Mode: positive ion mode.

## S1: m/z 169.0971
    70.065[1.000] [C4H8N+ loss of C4H5NO2]
    72.044[0.167] [C3H6NO+ loss of C5H7NO]
    96.081[0.066] [C6H10N+ loss of C2H3NO2]
    98.060[0.069] [C5H8NO+ loss of C3H5NO]
    141.102[0.061] [C7H13N2O+ loss of CO]
    169.097[0.788] [precursor]
Assignment: Composition C8H13N2O2+; not identified further. Class: Carboxylic acids and derivatives. Possibly formed in the source. (p = 1.00). RT = 2.2 min

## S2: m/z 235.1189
    70.065[0.166] [C4H8N+ loss of C7H7N3O2]
    81.045[0.030] [C4H5N2+ loss of C7H10N2O2]
    82.052[0.087]
    83.060[0.067] [C4H7N2+ loss of C7H8N2O2]
    93.045[0.051] [C5H5N2+ loss of C6H10N2O2]
    110.071[0.543] [C5H8N3+ loss of C6H7NO2]
    162.103[0.084] [C9H12N3+ loss of C2H3NO2]
    166.061[0.050] [C7H8N3O2+ loss of C4H7N]
    207.124[0.046] [C10H15N4O+ loss of CO]
    217.108[0.032] [C11H13N4O+ loss of H2O]
    235.119[1.000] [precursor]
Assignment: C11H14N4O2, seen as [M+H]+. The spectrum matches Cyclo(his-pro), O=C1NC(Cc2cnc[nH]2)C(=O)N2CCCC12 (MSI level 2). RT = 2.2 min

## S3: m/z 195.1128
    70.065[0.334] [C4H8N+ loss of C6H7NO2]
    80.050[0.016] [C5H6N+ loss of C5H9NO2]
    88.076[0.022] [C4H10NO+ loss of C6H5NO]
    97.076[0.017] [C5H9N2+ loss of C5H6O2]
    98.060[0.181] [C5H8NO+ loss of C5H7NO]
    122.097[0.042] [C8H12N+ loss of C2H3NO2]
    125.071[0.241] [C6H9N2O+ loss of C4H6O]
    154.074[0.023]
    167.118[0.225] [C9H15N2O+ loss of CO]
    195.113[1.000] [precursor]
Assignment: Composition C10H15N2O2+; not identified further. Class: Carboxylic acids and derivatives. (p = 1.00). RT = 2.3 min

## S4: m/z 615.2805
    84.081[0.106] [C5H10N+]
    129.102[0.160] [C6H13N2O+]
    150.058[0.088] [C5H12NO2S+]
    195.113[0.030] [C10H15N2O2+]
    205.097[0.035] [C11H13N2O2+]
    209.092[0.035] [C10H13N2O3+]
    222.124[0.084] [C11H16N3O2+]
    240.135[0.075] [C11H18N3O3+]
    247.111[0.695]
    286.140[0.029]
    351.167[0.083] [C16H23N4O5+]
    358.144[0.030]
    369.177[0.115]
    376.154[0.042] [C23H22NO4+]
    615.281[1.000] [precursor]
Assignment: Ion C26H43N6O9S+, likely [M+H]+ of C26H42N6O9S; structure open. Class: Polypeptides. (p = 0.96). RT = 2.3 min.
Structure candidates for C26H42N6O9S [M+H]+, most likely first: CSCCC(NC(=O)C1CCCN1C(=O)C(CCC(=O)O)NC(=O)C(CCCCN)NC(=O)C1CCC(=O)N1)C(=O)O (in silico) 23%; not listed 77%

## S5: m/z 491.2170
    70.065[0.270] [C4H8N+]
    101.024[0.046] [C4H5O3+]
    171.077[0.052] [C7H11N2O3+]
    182.045[0.300] [C8H8NO4+]
    229.155[1.000] [C11H21N2O3+]
    246.043[0.062] [C9H12NO5S+]
    263.070[0.145]
    491.219[0.046] [precursor]
Assignment: Composition C20H35N4O8S+; not identified further. Class: Polypeptides. (p = 1.00). RT = 2.3 min

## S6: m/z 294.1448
    84.044[0.103] [C4H6NO+]
    84.081[1.000] [C5H10N+]
    101.107[0.040] [C5H13N2+ loss of C9H7NO4]
    103.054[0.050]
    120.081[0.574] [C8H10N+ loss of C6H10N2O4]
    129.102[0.197] [C6H13N2O+ loss of C8H7NO3]
    130.050[0.201] [C5H8NO3+ loss of C9H12N2O]
    147.076[0.281] [C5H11N2O3+ loss of C9H9NO]
    147.113[0.072] [C6H15N2O2+ loss of C8H5NO2]
    277.155[0.109]
    294.145[0.057] [precursor]
Assignment: Formula C14H19N3O4, ion [M+H]+. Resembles Phe-Gln (NC(=O)CCC(NC(=O)C(N)Cc1ccccc1)C(=O)O) but not peak for peak; possibly an isomer. RT = 2.3 min

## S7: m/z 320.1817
    60.044[0.096] [C2H6NO+]
    86.096[0.406] [C5H12N+]
    87.055[0.076] [C3H7N2O+]
    120.066[0.065] [C4H10NO3+]
    128.107[0.059] [C7H14NO+ loss of C6H12N2O5]
    173.129[1.000] [C8H17N2O2+ loss of C5H9NO4]
    201.124[0.186] [C9H17N2O3+ loss of C4H9NO3]
    215.139[0.063] [C10H19N2O3+ loss of C3H7NO3]
    302.171[0.107] [C13H24N3O5+ loss of H2O]
Assignment: Ion C13H26N3O6+, likely [M+H]+ of C13H25N3O6; structure open. Class: Polypeptides. (p = 0.99). RT = 2.3 min.
Structure candidates for C13H25N3O6 [M+H]+, most likely first: Ser-Ile-Thr, CCC(C)C(NC(=O)C(N)CO)C(=O)NC(C(=O)O)C(C)O 43%; Ser-Leu-Thr, CC(C)CC(NC(=O)C(N)CO)C(=O)NC(C(=O)O)C(C)O 7%; not listed 50%

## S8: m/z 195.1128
    70.065[0.344] [C4H8N+ loss of C6H7NO2]
    80.049[0.018] [C5H6N+ loss of C5H9NO2]
    88.076[0.018] [C4H10NO+ loss of C6H5NO]
    97.076[0.015] [C5H9N2+ loss of C5H6O2]
    98.060[0.178] [C5H8NO+ loss of C5H7NO]
    122.096[0.046] [C8H12N+ loss of C2H3NO2]
    125.071[0.247] [C6H9N2O+ loss of C4H6O]
    154.074[0.021]
    167.118[0.212] [C9H15N2O+ loss of CO]
    195.113[1.000] [precursor]
Assignment: Composition C10H15N2O2+; not identified further. Class: Carboxylic acids and derivatives. (p = 1.00). RT = 2.3 min

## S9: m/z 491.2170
    70.065[0.263] [C4H8N+]
    101.023[0.048] [C4H5O3+]
    171.076[0.062] [C7H11N2O3+]
    182.045[0.307] [C8H8NO4+]
    183.149[0.043] [C10H19N2O+]
    229.154[1.000] [C11H21N2O3+]
    246.043[0.067] [C9H12NO5S+]
    263.069[0.183]
    491.217[0.052] [precursor]
Assignment: Composition C20H35N4O8S+; not identified further. Class: Polypeptides. (p = 1.00). RT = 2.3 min

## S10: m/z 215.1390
    55.054[0.070] [C4H7+ loss of C6H12N2O3]
    70.065[1.000] [C4H8N+ loss of C6H11NO3]
    72.081[0.281] [C4H10N+ loss of C6H9NO3]
    116.071[0.466] [C5H10NO2+ loss of C5H9NO]
    215.139[0.161] [precursor]
Assignment: Tentative: H-Pro-Val-OH (C10H18N2O3, [M+H]+), CC(C)C(NC(=O)C1CCCN1)C(=O)O, or a close isomer. (Carboxylic acids and derivatives). RT = 2.3 min

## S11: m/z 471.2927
    70.065[0.212] [C4H8N+]
    84.081[0.079] [C5H10N+]
    129.102[0.128] [C6H13N2O+]
    130.050[0.082] [C5H8NO3+]
    147.076[0.207] [C5H11N2O3+]
    227.103[0.051]
    244.129[1.000] [C10H18N3O4+]
    343.198[0.044] [C15H27N4O5+ loss of C6H12N2O]
    471.293[0.489] [precursor]
Assignment: Ion C21H39N6O6+, likely [M+H]+ of C21H38N6O6; structure open. Class: Carboxylic acids and derivatives. (p = 0.98). RT = 2.4 min.
Structure candidates for C21H38N6O6 [M+H]+, most likely first: CC(C)C(NC(=O)C(N)CCCCN)C(=O)N1CCCC1C(=O)NC(CCC(N)=O)C(=O)O (in silico) 20%; not listed 80%

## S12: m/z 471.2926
    70.065[0.343] [C4H8N+]
    71.068[0.072]
    84.081[0.123] [C5H10N+]
    129.102[0.173] [C6H13N2O+]
    130.050[0.121] [C5H8NO3+]
    130.106[0.061]
    147.076[0.297] [C5H11N2O3+]
    148.080[0.083]
    215.139[0.052] [C10H19N2O3+]
    227.103[0.048]
    228.106[0.041]
    244.129[1.000] [C10H18N3O4+]
    245.133[0.760]
    344.201[0.063]
Assignment: Ion C21H39N6O6+, likely [M+H]+ of C21H38N6O6; structure open. Class: Carboxylic acids and derivatives. (p = 0.96). RT = 2.4 min.
Structure candidates for C21H38N6O6 [M+H]+, most likely first: CC(C)C(NC(=O)C(N)CCCCN)C(=O)N1CCCC1C(=O)NC(CCC(N)=O)C(=O)O (in silico) 20%; not listed 80%

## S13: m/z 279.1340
    70.065[0.315] [C4H8N+ pyrrolinium (proline/pyrrolidine immonium)]
    91.054[0.336] [C7H7+ benzyl/tropylium]
    116.070[0.834] [C5H10NO2+ loss of C9H9NO2]
    119.049[0.170] [C8H7O+ loss of C6H12N2O3]
    136.075[1.000] [C8H10NO+ tyrosine immonium]
    279.134[0.126] [precursor]
Assignment: tyrosyl-proline, C14H18N2O4, [M+H]+, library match (level 2). SMILES NC(Cc1ccc(O)cc1)C(=O)N1CCCC1C(=O)O. (Carboxylic acids and derivatives). RT = 2.4 min

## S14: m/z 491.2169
    70.065[0.235] [C4H8N+]
    171.076[0.074] [C7H11N2O3+]
    182.045[0.270] [C8H8NO4+]
    183.149[0.045] [C10H19N2O+]
    229.155[1.000] [C11H21N2O3+]
    246.043[0.060] [C9H12NO5S+]
    263.070[0.205]
    491.218[0.073] [precursor]
Assignment: Ion C20H35N4O8S+, likely [M+H]+ of C20H34N4O8S; structure open. Class: Polypeptides. (p = 0.99). RT = 2.4 min

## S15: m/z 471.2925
    70.065[0.188] [C4H8N+]
    84.081[0.080] [C5H10N+]
    129.102[0.127] [C6H13N2O+]
    130.050[0.089] [C5H8NO3+]
    147.076[0.199] [C5H11N2O3+]
    227.103[0.055]
    244.129[1.000] [C10H18N3O4+]
    343.198[0.050] [C15H27N4O5+ loss of C6H12N2O]
    471.293[0.485] [precursor]
Assignment: Ion C21H39N6O6+, likely [M+H]+ of C21H38N6O6; structure open. Class: Carboxylic acids and derivatives. (p = 0.98). RT = 2.5 min.
Structure candidates for C21H38N6O6 [M+H]+, most likely first: CC(C)C(NC(=O)C(N)CCCCN)C(=O)N1CCCC1C(=O)NC(CCC(N)=O)C(=O)O (in silico) 20%; not listed 80%

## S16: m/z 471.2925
    70.065[0.295] [C4H8N+]
    71.068[0.061]
    84.081[0.108] [C5H10N+]
    129.102[0.179] [C6H13N2O+]
    130.050[0.124] [C5H8NO3+]
    130.106[0.065]
    147.076[0.302] [C5H11N2O3+]
    148.080[0.082]
    227.103[0.056]
    228.106[0.046]
    244.129[1.000] [C10H18N3O4+]
    245.133[0.833]
    344.201[0.054]
Assignment: Ion C21H39N6O6+, likely [M+H]+ of C21H38N6O6; structure open. (p = 0.99). RT = 2.5 min.
Structure candidates for C21H38N6O6 [M+H]+, most likely first: CC(C)C(NC(=O)C(N)CCCCN)C(=O)N1CCCC1C(=O)NC(CCC(N)=O)C(=O)O (in silico) 15%; not listed 85%

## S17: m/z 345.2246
    60.056[0.052]
    70.065[0.341] [C4H8N+]
    71.049[0.017] [C4H7O+]
    86.096[0.085] [C5H12N+]
    88.076[0.014] [C4H10NO+]
    112.087[0.086] [C5H10N3+]
    115.087[0.032] [C5H11N2O+]
    116.071[0.016] [C5H10NO2+]
    140.082[0.021] [C6H10N3O+]
    143.118[0.021] [C7H15N2O+]
    154.098[0.036] [C7H12N3O+ loss of C7H17N3O3]
    155.082[0.018] [C7H11N2O2+ loss of C7H18N4O2]
    157.108[0.044] [C6H13N4O+ loss of C8H16N2O3]
    158.092[0.035] [C6H12N3O2+ loss of C8H17N3O2]
    169.108[0.054] [C7H13N4O+ loss of C7H16N2O3]
    175.119[0.068] [C6H15N4O2+ loss of C8H14N2O2]
    197.103[0.025] [C8H13N4O2+ loss of C6H16N2O2]
    215.114[0.110] [C8H15N4O3+ loss of C6H14N2O]
    232.141[0.139] [C8H18N5O3+ loss of C6H11NO]
    297.144[0.039]
    328.198[0.099] [C14H26N5O4+ loss of NH3]
    345.225[1.000] [precursor]
Assignment: Composition C14H29N6O4+; not identified further. (p = 1.00). RT = 2.5 min

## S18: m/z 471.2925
    70.065[0.490] [C4H8N+]
    71.068[0.129]
    72.081[0.069] [C4H10N+]
    84.081[0.599] [C5H10N+]
    129.102[0.660] [C6H13N2O+]
    130.050[0.155] [C5H8NO3+]
    130.086[0.085] [C6H12NO2+]
    130.106[0.120]
    147.076[0.348] [C5H11N2O3+]
    147.113[0.126] [C6H15N2O2+]
    148.080[0.126]
    149.081[0.077] [C6H13O4+]
    183.149[0.181] [C10H19N2O+]
    228.106[0.076]
    228.171[0.083] [C11H22N3O2+]
    244.129[0.880] [C10H18N3O4+]
    245.133[1.000]
    246.134[0.895]
    246.181[0.255] [C11H24N3O3+]
    327.240[0.070] [C16H31N4O3+ loss of C5H8N2O3]
    345.203[0.081]
    345.250[0.073] [C16H33N4O4+ loss of C5H6N2O2]
Assignment: Ion C21H39N6O6+, likely [M+H]+ of C21H38N6O6; structure open. (p = 0.97). RT = 2.5 min.
Structure candidates for C21H38N6O6 [M+H]+, most likely first: CC(C)C(NC(=O)C(N)CCCCN)C(=O)N1CCCC1C(=O)NC(CCC(N)=O)C(=O)O (in silico) 15%; not listed 85%

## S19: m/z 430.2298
    70.065[0.344] [C4H8N+]
    86.096[0.195] [C5H12N+]
    203.103[1.000] [C8H15N2O4+]
    228.134[0.106] [C10H18N3O3+]
    283.093[0.051] [C12H15N2O6+ loss of C6H17N3O]
Assignment: Ion C18H32N5O7+, likely [M+H]+ of C18H31N5O7; structure open. Class: Polypeptides. (p = 1.00). RT = 2.5 min.
Structure candidates for C18H31N5O7 [M+H]+, most likely first: CCC(C)C(N)C(=O)NC(CC(N)=O)C(=O)N1CCCC1C(=O)NC(CO)C(=O)O (in silico) 14%; not listed 86%

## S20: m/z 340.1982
    83.060[0.042] [C4H7N2+]
    86.096[0.131] [C5H12N+]
    110.071[1.000] [C5H8N3+]
    120.081[0.062] [C8H10N+]
    166.061[0.286] [C7H8N3O2+ loss of C8H18N2O2]
    178.134[0.075] [C10H16N3+ loss of C5H10N2O4]
    207.113[0.092] [C11H15N2O2+ loss of C4H11N3O2]
    209.103[0.112] [C9H13N4O2+ loss of C6H13NO2]
    223.156[0.102] [C11H19N4O+ loss of C4H7NO3]
    227.114[0.542] [C9H15N4O3+ loss of C6H11NO]
    234.124[0.176]
    251.150[0.465] [C12H19N4O2+ loss of C3H7NO2]
    340.198[0.227] [precursor]
Assignment: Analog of Histidinyl-Leucine (CC(C)CC(NC(=O)C(N)Cc1c[nH]cn1)C(=O)O); mass difference +71.0371, +C3H5NO. 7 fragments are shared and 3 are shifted. Ion C15H26N5O4+, neutral C15H25N5O4. Treat the relationship as a lead only. RT = 2.5 min

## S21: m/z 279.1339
    70.065[0.315] [C4H8N+ pyrrolinium (proline/pyrrolidine immonium)]
    91.054[0.316] [C7H7+ benzyl/tropylium]
    116.070[0.812] [C5H10NO2+ loss of C9H9NO2]
    119.049[0.177] [C8H7O+ loss of C6H12N2O3]
    136.076[1.000] [C8H10NO+ tyrosine immonium]
    279.134[0.114] [precursor]
Assignment: [M+H]+, C14H18N2O4, NC(Cc1ccc(O)cc1)C(=O)N1CCCC1C(=O)O, tyrosyl-proline [level 2]. RT = 2.5 min

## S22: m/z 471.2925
    70.065[0.224] [C4H8N+]
    84.081[0.084] [C5H10N+]
    129.102[0.141] [C6H13N2O+]
    130.050[0.094] [C5H8NO3+]
    147.077[0.206] [C5H11N2O3+]
    227.103[0.052]
    244.129[1.000] [C10H18N3O4+]
    343.198[0.045] [C15H27N4O5+ loss of C6H12N2O]
    471.293[0.490] [precursor]
Assignment: Ion C21H39N6O6+, likely [M+H]+ of C21H38N6O6; structure open. (p = 0.98). RT = 2.5 min.
Structure candidates for C21H38N6O6 [M+H]+, most likely first: CC(C)C(NC(=O)C(N)CCCCN)C(=O)N1CCCC1C(=O)NC(CCC(N)=O)C(=O)O (in silico) 20%; not listed 80%

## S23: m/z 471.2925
    70.065[0.314] [C4H8N+]
    71.068[0.060]
    84.081[0.114] [C5H10N+]
    129.102[0.177] [C6H13N2O+]
    130.050[0.117] [C5H8NO3+]
    130.106[0.063]
    147.076[0.303] [C5H11N2O3+]
    148.080[0.085]
    227.103[0.050]
    228.106[0.048]
    244.129[1.000] [C10H18N3O4+]
    245.133[0.796]
    344.201[0.050]
Assignment: Ion C21H39N6O6+, likely [M+H]+ of C21H38N6O6; structure open. Class: Carboxylic acids and derivatives. (p = 0.96). RT = 2.6 min.
Structure candidates for C21H38N6O6 [M+H]+, most likely first: CC(C)C(NC(=O)C(N)CCCCN)C(=O)N1CCCC1C(=O)NC(CCC(N)=O)C(=O)O (in silico) 20%; not listed 80%

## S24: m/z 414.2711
    70.065[0.277] [C4H8N+]
    72.081[0.132] [C4H10N+]
    84.081[0.901] [C5H10N+]
    101.107[0.081] [C5H13N2+]
    116.070[0.188] [C5H10NO2+]
    129.102[0.594] [C6H13N2O+]
    155.118[0.053] [C8H15N2O+]
    169.133[0.056] [C9H17N2O+]
    182.129[0.090] [C9H16N3O+]
    183.113[0.046] [C9H15N2O2+]
    183.149[0.212] [C10H19N2O+]
    200.139[0.094] [C9H18N3O2+]
    211.108[0.037] [C10H15N2O3+]
    215.139[0.570] [C10H19N2O3+ loss of C9H17N3O2]
    264.170[0.049] [C14H22N3O2+ loss of C5H14N2O3]
    271.213[0.070] [C13H27N4O2+ loss of C6H9NO3]
    281.197[0.271] [C14H25N4O2+ loss of C5H11NO3]
    282.181[0.083] [C14H24N3O3+ loss of C5H12N2O2]
    299.208[0.609] [C14H27N4O3+ loss of C5H9NO2]
    414.271[1.000] [precursor]
Assignment: Ion C19H36N5O5+, likely [M+H]+ of C19H35N5O5; structure open. (p = 0.96). RT = 2.6 min.
Structure candidates for C19H35N5O5 [M+H]+, most likely first: CC(NC(=O)C(N)CCCCN)C(=O)NC(C(=O)N1CCCC1C(=O)O)C(C)C (in silico) 17%; not listed 83%

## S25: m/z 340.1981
    83.060[0.042] [C4H7N2+]
    86.096[0.126] [C5H12N+]
    110.071[1.000] [C5H8N3+]
    138.066[0.041] [C6H8N3O+]
    156.077[0.041] [C6H10N3O2+ loss of C9H16N2O2]
    166.061[0.343] [C7H8N3O2+ loss of C8H18N2O2]
    178.134[0.073] [C10H16N3+ loss of C5H10N2O4]
    181.109[0.041] [C8H13N4O+ loss of C7H13NO3]
    209.103[0.157] [C9H13N4O2+ loss of C6H13NO2]
    223.155[0.093] [C11H19N4O+ loss of C4H7NO3]
    227.114[0.520] [C9H15N4O3+ loss of C6H11NO]
    234.124[0.200]
    243.078[0.049]
    251.150[0.449] [C12H19N4O2+ loss of C3H7NO2]
    340.198[0.196] [precursor]
Assignment: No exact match. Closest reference: Histidinyl-Isoleucine, CCC(C)C(NC(=O)C(N)Cc1cnc[nH]1)C(=O)O ([M+H]+ 269.1608), shifted by +71.0371 (+C3H5NO). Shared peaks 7, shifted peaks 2. So [M+H]+ of C15H25N5O4. Treat the relationship as a lead only. RT = 2.6 min

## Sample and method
Instrument: Orbitrap Fusion Lumos
Preparation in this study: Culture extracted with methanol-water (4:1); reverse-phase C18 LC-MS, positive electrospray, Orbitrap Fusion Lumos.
Sample: extract: methanol-water (4:1); material: culture; method: C18 reverse phase, positive ESI, Orbitrap Fusion Lumos; treatment: cholic acid and deoxycholic acid without GR-7; run type: medium control
Dataset: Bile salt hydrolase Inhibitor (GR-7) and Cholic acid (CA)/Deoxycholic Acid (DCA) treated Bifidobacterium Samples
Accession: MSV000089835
